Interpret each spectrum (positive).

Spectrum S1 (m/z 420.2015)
strong (>30%): 420.202 [C22H30NO7+ precursor] 168.139 402.192 [C22H28NO6+ (loss of H2O)]
medium (5-30%): 166.123 [C10H16NO+] 150.128 [C10H16N+] 314.175 [C19H24NO3+] 100.112 [C6H14N+] 332.186 [C19H26NO4+ (loss of C3H4O3)] 154.123 [C9H16NO+]
weak (<5%): 138.128 [C9H16N+] 105.070 [C8H9+] 161.060 [C10H9O2+] 108.081 [C7H10N+] 286.180 [C18H24NO2+] 98.060 [C5H8NO+] 268.170 [C18H22NO+] 374.197 [C21H28NO5+ (loss of CH2O2)] 152.144 [C10H18N+]
Composition C22H30NO7+; not identified further. RT = 135 s

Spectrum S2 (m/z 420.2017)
strong (>30%): 420.202 [C22H30NO7+ precursor] 130.123 [C7H16NO+] 129.070 [C10H9+]
medium (5-30%): 167.086 [C13H11+] 95.086 [C7H11+] 141.070 [C11H9+] 240.175 [C17H22N+] 100.112 [C6H14N+] 154.123 [C9H16NO+] 241.159 [C17H21O+] 56.050 [C3H6N+] 168.138
weak (<5%): 258.185 [C17H24NO+] 157.065 [C11H9O+] 71.086 [C5H11+] 223.149 [C17H19+] 155.126 150.128
Composition C22H30NO7+; not identified further. RT = 148 s

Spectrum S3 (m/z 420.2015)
strong (>30%): 420.202 [C22H30NO7+ precursor] 168.138 402.192 [C22H28NO6+ (loss of H2O)]
medium (5-30%): 150.128 [C10H16N+] 166.123 [C10H16NO+] 314.175 [C19H24NO3+] 100.112 [C6H14N+] 332.186 [C19H26NO4+ (loss of C3H4O3)] 154.123 [C9H16NO+] 108.081 [C7H10N+]
weak (<5%): 161.060 [C10H9O2+] 170.154 [C10H20NO+] 152.143 [C10H18N+] 199.075 [C13H11O2+] 98.060 [C5H8NO+] 151.136 98.096 [C6H12N+] 138.128 [C9H16N+]
Ion C22H30NO7+, likely [M+H]+ of C22H29NO7; structure open. RT = 151 s

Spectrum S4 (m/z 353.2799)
strong (>30%): 353.280 [C20H37N2O3+ precursor] 317.259 [C20H33N2O+ (loss of 2 H2O)] 318.243 [C20H32NO2+ (loss of H2O + NH3)] 168.138
medium (5-30%): 335.269 [C20H35N2O2+ (loss of H2O)] 169.142 176.144 [C12H18N+] 336.253 [C20H34NO3+ (loss of NH3)] 164.144 [C11H18N+] 150.128 [C10H16N+] 186.149 [C10H20NO2+] 108.081 [C7H10N+] 156.139 [C9H18NO+]
weak (<5%): 69.034 [C4H5O+] 324.253 [C19H34NO3+ (loss of CH3N)] 71.086 [C5H11+] 300.232 [C20H30NO+ (loss of 2 H2O + NH3)] 99.080 [C6H11O+]
Ion C20H37N2O3+, likely [M+H]+ of C20H36N2O3; structure open. RT = 154 s

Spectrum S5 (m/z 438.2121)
strong (>30%): 438.213 [C22H32NO8+ precursor] 420.202 [C22H30NO7+ (loss of H2O)]
medium (5-30%): 402.192 [C22H28NO6+ (loss of 2 H2O)] 286.180 [C18H24NO2+] 168.139 384.181 [C22H26NO5+ (loss of 3 H2O)] 374.197 [C21H28NO5+ (loss of CH2O2 + H2O)] 145.065 [C10H9O+] 129.070 [C10H9+]
weak (<5%): 314.175 [C19H24NO3+] 130.123 [C7H16NO+] 100.112 [C6H14N+] 107.049 [C7H7O+] 328.191 [C20H26NO3+] 356.185 [C21H26NO4+ (loss of CH6O4)] 332.185 [C19H26NO4+] 391.195 157.065 [C11H9O+]
Ion C22H32NO8+, likely [M+H]+ of C22H31NO8; structure open. RT = 156 s

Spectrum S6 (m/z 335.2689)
strong (>30%): 168.138 318.243 [C20H32NO2+ (loss of NH3)] 335.269 [C20H35N2O2+ precursor]
medium (5-30%): 166.123 [C10H16NO+] 317.259 [C20H33N2O+ (loss of H2O)] 152.144 [C10H18N+] 218.154 [C14H20NO+] 170.154 [C10H20NO+] 300.232 [C20H30NO+ (loss of H2O + NH3)]
weak (<5%): 289.263 [C19H33N2+ (loss of CH2O2)] 220.170 [C14H22NO+] 180.138 [C11H18NO+] 150.128 [C10H16N+] 167.131 290.248 236.165 100.112 110.060
Composition C20H35N2O2+; not identified further. RT = 157 s

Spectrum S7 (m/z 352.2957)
strong (>30%): 168.138
medium (5-30%): 318.243 352.296 [C20H38N3O2+ precursor]
weak (<5%): 185.165 [C10H21N2O+] 335.269 [C20H35N2O2+ (loss of NH3)] 98.060 150.128 317.259 166.123 170.154
Composition C20H38N3O2+; not identified further. RT = 159 s

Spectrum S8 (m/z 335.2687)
strong (>30%): 168.138
medium (5-30%): 318.243 [C20H32NO2+ (loss of NH3)] 335.269 [C20H35N2O2+ precursor] 317.259 [C20H33N2O+ (loss of H2O)] 152.144 [C10H18N+] 166.123 [C10H16NO+]
weak (<5%): 170.154 [C10H20NO+] 150.128 [C10H16N+] 218.154 300.232 236.165 176.144 220.170 167.131 289.263 84.045 180.138
Composition C20H35N2O2+; not identified further. RT = 160 s

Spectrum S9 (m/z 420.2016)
strong (>30%): 168.138 420.202 [C22H30NO7+ precursor] 402.191 [C22H28NO6+ (loss of H2O)]
medium (5-30%): 150.128 [C10H16N+] 286.180 [C18H24NO2+] 81.070 [C6H9+] 256.154 [C13H22NO4+]
weak (<5%): 55.018 [C3H3O+] 84.045 [C4H6NO+] 374.196 98.060 384.181 328.191 108.081 100.112 147.044 67.055 151.112
Ion C22H30NO7+, likely [M+H]+ of C22H29NO7; structure open. RT = 162 s

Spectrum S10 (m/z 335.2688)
strong (>30%): 289.263 [C19H33N2+ (loss of CH2O2)] 335.269 [C20H35N2O2+ precursor]
medium (5-30%): 168.138 190.159 [C13H20N+] 166.123 [C10H16NO+] 317.259 [C20H33N2O+ (loss of H2O)]
weak (<5%): 134.096 150.128 178.159 318.243 260.237 154.123
Ion C20H35N2O2+, likely [M+H]+ of C20H34N2O2; structure open. RT = 164 s

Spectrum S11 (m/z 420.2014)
strong (>30%): 420.202 [C22H30NO7+ precursor] 169.122 [C10H17O2+] 374.197 [C21H28NO5+ (loss of CH2O2)]
medium (5-30%): 168.138 268.170 [C18H22NO+] 310.180 [C20H24NO2+] 81.070 [C6H9+] 402.192 [C22H28NO6+ (loss of H2O)] 69.070 [C5H9+] 123.117 [C9H15+] 356.186 [C21H26NO4+ (loss of CH2O2 + H2O)] 286.180 [C18H24NO2+] 328.191 [C20H26NO3+ (loss of C2H4O4)] 252.087 [C12H14NO5+] 101.060 [C5H9O2+] 100.112 [C6H14N+] 198.091 [C13H12NO+] 171.081 [C12H11O+]
Composition C22H30NO7+; not identified further. RT = 166 s

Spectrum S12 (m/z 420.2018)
strong (>30%): 420.202 [C22H30NO7+ precursor]
medium (5-30%): 402.192 [C22H28NO6+ (loss of H2O)] 168.138 374.197 [C21H28NO5+ (loss of CH2O2)] 286.180 [C18H24NO2+] 145.065 [C10H9O+] 384.181 [C22H26NO5+ (loss of 2 H2O)] 310.180 [C20H24NO2+] 129.070 [C10H9+] 314.175 [C19H24NO3+] 328.191 [C20H26NO3+ (loss of C2H4O4)] 157.065 [C11H9O+]
weak (<5%): 100.112 [C6H14N+] 268.169 [C18H22NO+] 166.123 [C10H16NO+] 356.186 [C21H26NO4+ (loss of CH2O2 + H2O)] 114.128 [C7H16N+] 130.123 [C7H16NO+]
Composition C22H30NO7+; not identified further. RT = 169 s

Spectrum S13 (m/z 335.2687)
strong (>30%): 335.269 [C20H35N2O2+ precursor] 168.139
medium (5-30%): 166.123 [C10H16NO+] 317.259 [C20H33N2O+ (loss of H2O)] 318.243 [C20H32NO2+ (loss of NH3)] 156.139 [C9H18NO+] 180.138 [C11H18NO+]
weak (<5%): 100.112 [C6H14N+] 150.128 [C10H16N+] 206.154 [C13H20NO+] 154.123 [C9H16NO+] 300.232 [C20H30NO+ (loss of H2O + NH3)] 236.165 [C14H22NO2+ (loss of C6H13N)] 182.154 [C11H20NO+] 152.144 [C10H18N+] 138.128 [C9H16N+] 190.159 [C13H20N+] 220.170 [C14H22NO+]
Composition C20H35N2O2+; not identified further. RT = 176 s

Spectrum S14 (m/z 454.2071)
strong (>30%): 169.123 [C10H17O2+] 454.208 [C22H32NO9+ precursor] 81.070 [C6H9+] 69.070 [C5H9+] 123.117 [C9H15+]
medium (5-30%): 101.060 [C5H9O2+] 151.112 [C10H15O+] 181.050 [C9H9O4+] 67.055 [C5H7+] 163.039 [C9H7O3+] 447.347
weak (<5%): 95.086 [C7H11+] 109.065 [C7H9O+] 95.049 [C6H7O+] 55.055 [C4H7+] 83.086 [C6H11+] 109.101 239.128
Ion C22H32NO9+, likely [M+NH4]+ of C22H28O9; structure open. RT = 177 s

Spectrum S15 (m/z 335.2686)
strong (>30%): 335.269 [C20H35N2O2+ precursor] 318.243 [C20H32NO2+ (loss of NH3)] 168.138
medium (5-30%): 300.232 [C20H30NO+ (loss of H2O + NH3)] 317.259 [C20H33N2O+ (loss of H2O)] 166.123 [C10H16NO+] 150.128 [C10H16N+] 100.112 [C6H14N+] 220.170 [C14H22NO+]
weak (<5%): 180.138 [C11H18NO+] 234.222 [C16H28N+] 152.144 [C10H18N+] 218.154 [C14H20NO+] 288.232 [C19H30NO+ (loss of CH5NO)] 190.159 [C13H20N+] 301.216 109.065 [C7H9O+] 236.165 [C14H22NO2+ (loss of C6H13N)]
Composition C20H35N2O2+; not identified further. RT = 189 s

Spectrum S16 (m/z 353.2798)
strong (>30%): 168.138 353.280 [C20H37N2O3+ precursor]
medium (5-30%): 335.269 [C20H35N2O2+ (loss of H2O)] 336.253 [C20H34NO3+ (loss of NH3)] 186.149 [C10H20NO2+] 166.123 [C10H16NO+] 156.139 [C9H18NO+] 169.142 318.243 [C20H32NO2+ (loss of H2O + NH3)]
weak (<5%): 154.123 [C9H16NO+] 317.259 [C20H33N2O+ (loss of 2 H2O)] 290.247 150.128 306.242 138.128 180.139 98.060 185.165
Composition C20H37N2O3+; not identified further. RT = 191 s

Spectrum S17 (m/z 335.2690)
strong (>30%): 168.138
medium (5-30%): 335.269 [C20H35N2O2+ precursor] 317.259 [C20H33N2O+ (loss of H2O)] 318.243 [C20H32NO2+ (loss of NH3)] 166.123 [C10H16NO+] 180.138 [C11H18NO+] 100.112 [C6H14N+]
weak (<5%): 150.128 [C10H16N+] 98.060 236.165 152.144 300.232 182.154 154.123 140.143 110.060 206.154 290.248
Composition C20H35N2O2+; not identified further. RT = 196 s

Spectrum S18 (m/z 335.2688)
strong (>30%): 168.138 335.269 [C20H35N2O2+ precursor]
medium (5-30%): 317.259 [C20H33N2O+ (loss of H2O)] 166.123 [C10H16NO+] 318.243 [C20H32NO2+ (loss of NH3)] 150.128 [C10H16N+] 180.138 [C11H18NO+] 154.123 [C9H16NO+]
weak (<5%): 152.144 [C10H18N+] 100.112 [C6H14N+] 236.165 300.232 98.060 206.154 110.060 290.248 94.065
Composition C20H35N2O2+; not identified further. RT = 199 s

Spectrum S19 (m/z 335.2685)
strong (>30%): 168.138 335.269 [C20H35N2O2+ precursor]
medium (5-30%): 317.259 [C20H33N2O+ (loss of H2O)] 150.128 [C10H16N+] 318.243 [C20H32NO2+ (loss of NH3)] 166.123 [C10H16NO+] 154.123 [C9H16NO+] 180.138 [C11H18NO+] 152.144 [C10H18N+] 100.112 [C6H14N+]
weak (<5%): 94.065 [C6H8N+] 300.232 [C20H30NO+ (loss of H2O + NH3)] 110.060 188.030 236.165 98.060 290.247 289.264
Composition C20H35N2O2+; not identified further. RT = 203 s

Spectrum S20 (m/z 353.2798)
strong (>30%): 168.138 353.280 [C20H37N2O3+ precursor] 312.178
medium (5-30%): 186.149 [C10H20NO2+] 335.269 [C20H35N2O2+ (loss of H2O)] 336.253 [C20H34NO3+ (loss of NH3)] 150.128 [C10H16N+] 318.243 [C20H32NO2+ (loss of H2O + NH3)]
weak (<5%): 166.123 306.242 185.165 81.070 317.259 180.138 169.142 166.147 190.159 123.117
Composition C20H37N2O3+; not identified further. RT = 203 s

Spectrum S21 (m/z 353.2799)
strong (>30%): 168.139 353.280 [C20H37N2O3+ precursor]
medium (5-30%): 186.149 [C10H20NO2+] 335.269 [C20H35N2O2+ (loss of H2O)] 336.253 [C20H34NO3+ (loss of NH3)] 180.138 [C11H18NO+] 110.060 [C6H8NO+] 166.123 [C10H16NO+] 324.253 [C19H34NO3+ (loss of CH3N)] 318.243 [C20H32NO2+ (loss of H2O + NH3)] 306.242 [C19H32NO2+ (loss of CH5NO)] 150.128 [C10H16N+] 169.142 288.232 [C19H30NO+ (loss of CH7NO2)] 317.259 [C20H33N2O+ (loss of 2 H2O)] 99.081 [C6H11O+] 138.128 [C9H16N+]
weak (<5%): 152.144 [C10H18N+]
Composition C20H37N2O3+; not identified further. RT = 207 s

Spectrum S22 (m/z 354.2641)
strong (>30%): 354.264 [C20H36NO4+ precursor] 336.253 [C20H34NO3+ (loss of H2O)] 168.138
medium (5-30%): 150.128 [C10H16N+] 319.227 [C20H31O3+ (loss of H2O + NH3)] 169.122 [C10H17O2+] 151.112 [C10H15O+] 318.243 [C20H32NO2+ (loss of 2 H2O)] 71.086 [C5H11+] 166.123 [C10H16NO+] 179.143 [C12H19O+] 81.070 [C6H9+] 99.080 [C6H11O+]
weak (<5%): 337.237 [C20H33O4+ (loss of NH3)] 100.112 [C6H14N+] 109.065 [C7H9O+] 167.107 [C10H15O2+] 138.128 [C9H16N+]
Composition C20H36NO4+; not identified further. RT = 212 s

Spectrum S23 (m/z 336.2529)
strong (>30%): 336.253 [C20H34NO3+ precursor]
medium (5-30%): 168.138 169.122 [C10H17O2+] 166.123 [C10H16NO+] 318.243 [C20H32NO2+ (loss of H2O)] 71.086 [C5H11+] 150.128 [C10H16N+] 99.081 [C6H11O+]
weak (<5%): 220.170 [C14H22NO+] 100.112 [C6H14N+] 81.070 [C6H9+] 238.180 [C14H24NO2+ (loss of C6H10O)] 278.231 193.159 [C13H21O+] 300.232 [C20H30NO+ (loss of 2 H2O)] 95.086 [C7H11+] 290.248 [C19H32NO+ (loss of CH2O2)] 306.242 [C19H32NO2+ (loss of CH2O)]
Composition C20H34NO3+; not identified further. RT = 214 s

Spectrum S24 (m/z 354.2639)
strong (>30%): 354.264 [C20H36NO4+ precursor] 336.253 [C20H34NO3+ (loss of H2O)]
medium (5-30%): 168.138 166.123 [C10H16NO+] 71.086 [C5H11+] 99.080 [C6H11O+] 169.122 [C10H17O2+] 318.243 [C20H32NO2+ (loss of 2 H2O)]
weak (<5%): 150.128 [C10H16N+] 114.128 [C7H16N+] 324.254 [C19H34NO3+ (loss of CH2O)] 198.149 [C11H20NO2+] 169.142 100.112 [C6H14N+] 191.143 [C13H19O+] 81.070 [C6H9+] 151.112 [C10H15O+] 290.247 [C19H32NO+ (loss of CH2O2 + H2O)]
Ion C20H36NO4+, likely [M+H]+ of C20H35NO4; structure open. RT = 217 s

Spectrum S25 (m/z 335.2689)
strong (>30%): 335.269 [C20H35N2O2+ precursor] 318.243 [C20H32NO2+ (loss of NH3)]
medium (5-30%): 300.232 [C20H30NO+ (loss of H2O + NH3)] 168.138 150.128 [C10H16N+] 317.259 [C20H33N2O+ (loss of H2O)] 166.123 [C10H16NO+] 234.222 [C16H28N+] 220.170 [C14H22NO+] 100.112 [C6H14N+] 201.127
weak (<5%): 301.216 180.138 [C11H18NO+] 81.070 [C6H9+] 109.065 [C7H9O+] 167.154 [C10H19N2+] 152.143 [C10H18N+] 95.086 [C7H11+]
Composition C20H35N2O2+; not identified further. RT = 218 s

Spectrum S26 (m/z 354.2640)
strong (>30%): 354.264 [C20H36NO4+ precursor] 336.253 [C20H34NO3+ (loss of H2O)]
medium (5-30%): 168.138 318.243 [C20H32NO2+ (loss of 2 H2O)] 191.143 [C13H19O+] 99.080 [C6H11O+] 71.086 [C5H11+] 186.149 [C10H20NO2+] 100.112 [C6H14N+] 192.175 [C13H22N+] 166.123 [C10H16NO+] 169.142
weak (<5%): 150.128 [C10H16N+] 337.257 306.242 [C19H32NO2+ (loss of CH4O2)] 319.227 [C20H31O3+ (loss of H2O + NH3)] 81.070 [C6H9+] 169.122 [C10H17O2+]
Ion C20H36NO4+, likely [M+H]+ of C20H35NO4; structure open. RT = 221 s

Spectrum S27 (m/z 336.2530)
strong (>30%): 336.253 [C20H34NO3+ precursor]
medium (5-30%): 150.128 [C10H16N+] 168.138 318.243 [C20H32NO2+ (loss of H2O)] 166.123 [C10H16NO+]
weak (<5%): 318.262 124.076 [C7H10NO+] 71.086 [C5H11+] 169.142 100.112 [C6H14N+] 99.080 [C6H11O+] 290.248 [C19H32NO+ (loss of CH2O2)] 94.065 [C6H8N+] 169.123 [C10H17O2+] 191.143 [C13H19O+] 319.246 220.170 [C14H22NO+] 152.144 [C10H18N+]
Composition C20H34NO3+; not identified further. RT = 222 s

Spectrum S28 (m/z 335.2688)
strong (>30%): 335.269 [C20H35N2O2+ precursor]
medium (5-30%): 168.138 317.259 [C20H33N2O+ (loss of H2O)] 166.123 [C10H16NO+] 150.128 [C10H16N+] 318.243 [C20H32NO2+ (loss of NH3)]
weak (<5%): 277.227 [C17H29N2O+ (loss of C3H6O)] 290.247 [C19H32NO+ (loss of CH3NO)] 71.086 [C5H11+] 179.154 [C11H19N2+] 152.144 [C10H18N+] 300.232 [C20H30NO+ (loss of H2O + NH3)] 307.274 [C19H35N2O+ (loss of CO)] 99.080 [C6H11O+] 289.263 [C19H33N2+ (loss of CH2O2)] 100.112 [C6H14N+] 180.138 [C11H18NO+] 220.170 [C14H22NO+]
Composition C20H35N2O2+; not identified further. RT = 223 s

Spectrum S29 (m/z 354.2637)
strong (>30%): 354.264 [C20H36NO4+ precursor] 336.253 [C20H34NO3+ (loss of H2O)]
medium (5-30%): 168.138 166.123 [C10H16NO+] 150.128 [C10H16N+] 169.122 [C10H17O2+] 71.086 [C5H11+] 99.080 [C6H11O+] 336.272 81.070 [C6H9+] 154.123 [C9H16NO+] 169.142
weak (<5%): 307.226 [C19H31O3+ (loss of CH5NO)] 100.112 [C6H14N+] 279.232 [C18H31O2+ (loss of C2H5NO2)] 186.149 [C10H20NO2+] 324.253 [C19H34NO3+ (loss of CH2O)] 318.243 [C20H32NO2+ (loss of 2 H2O)]
Ion C20H36NO4+, likely [M+H]+ of C20H35NO4; structure open. RT = 231 s

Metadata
Species: Methylobacter tundripaludum
Mass spectrometer: Q-Exactive
Preparation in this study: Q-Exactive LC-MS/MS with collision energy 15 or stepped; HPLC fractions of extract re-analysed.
Study design: Non-targeted MS/MS screening of natural products from the methanotroph Methylobacter tundripaludum. Wild type, a knockout mutant and 15N-labelled cultures were analysed, along with chromatographic fractions for structure elucidation.
Project: Methylobacter Natural Product Discovery
Repository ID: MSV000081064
